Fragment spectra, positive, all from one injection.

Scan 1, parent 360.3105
[360.3103, 8] C20H42NO4+ (precursor)
[342.3005, 31] C20H40NO3+ loss of H2O
[235.8846, 3]
[203.2008, 3]
[193.1453, 4]
[163.0752, 15]
[109.0285, 5] C6H5O2+
[106.0862, 100] C4H12NO2+
[105.0340, 3]
[93.0698, 5] C7H9+
[88.0757, 43] C4H10NO+
[81.0337, 5] C5H5O+
[59.0495, 3]
Annotation: Ion C20H42NO4+, likely [M+H]+ of C20H41NO4; structure open. Class: Fatty Acyls. Estimated probability 0.95. Retention 314 s.
Structure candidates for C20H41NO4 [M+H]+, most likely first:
- 16-hydroxy-N,N-bis(2-hydroxyethyl)hexadecanamide, O=C(CCCCCCCCCCCCCCCO)N(CCO)CCO (51%)
- something else (49%)

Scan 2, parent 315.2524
[297.2417, 13] C18H33O3+ loss of H2O
[280.2351, 11]
[279.2313, 100] C18H31O2+ loss of 2 H2O
[261.2209, 39] C18H29O+ loss of 3 H2O
[243.2109, 11] C18H27+ loss of H8O4
[161.1324, 9] C12H17+ loss of C6H18O4
[147.1168, 9] C11H15+ loss of C7H20O4
[137.1325, 9] C10H17+ loss of C8H18O4
[135.1167, 15] C10H15+ loss of C8H20O4
[133.1011, 8] C10H13+ loss of C8H22O4
[123.1168, 18] C9H15+ loss of C9H20O4
[121.1011, 23] C9H13+ loss of C9H22O4
[109.1012, 32] C8H13+
[107.0855, 12] C8H11+
[97.1012, 8] C7H13+
[95.0855, 47] C7H11+
[93.0699, 16] C7H9+
[83.0856, 8] C6H11+
[81.0700, 43] C6H9+
[79.0543, 8] C6H7+
[69.0702, 16] C5H9+
[67.0546, 23] C5H7+
Annotation: Ion C18H35O4+, likely [M+H]+ of C18H34O4; structure open. Estimated probability 0.81. Retention 319 s.
Structure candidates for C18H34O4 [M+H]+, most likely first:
- 18-hydroxy-(9,10)-epoxy-octadecanoate, O=C(O)CCCCCCCC1OC1CCCCCCCCO (10%)
- something else (90%)

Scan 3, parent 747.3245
[191.0910, 3]
[173.0808, 8] C8H13O4+
[159.0654, 4]
[155.0701, 100] C8H11O3+
[141.0546, 19] C7H9O3+
[127.0752, 8] C7H11O2+
[127.0391, 4]
[125.0596, 12] C7H9O2+
[111.0440, 4]
[109.0285, 9] C6H5O2+
[99.0440, 24] C5H7O2+
[95.0490, 16] C6H7O+
[85.0285, 7] C4H5O2+
[81.0336, 7] C5H5O+
[75.0442, 3]
Annotation: Level 4: C31H54O20 | [M+H]+. Retention 339 s.

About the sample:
Organism or sample type: Homo sapiens
Mass spectrometer: Q Exactive
Preparation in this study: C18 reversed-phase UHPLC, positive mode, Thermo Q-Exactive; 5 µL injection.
Time: waking
Method: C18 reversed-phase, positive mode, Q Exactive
Title: SEED - - part 1 Jan 2018
Keywords: SEED, Human
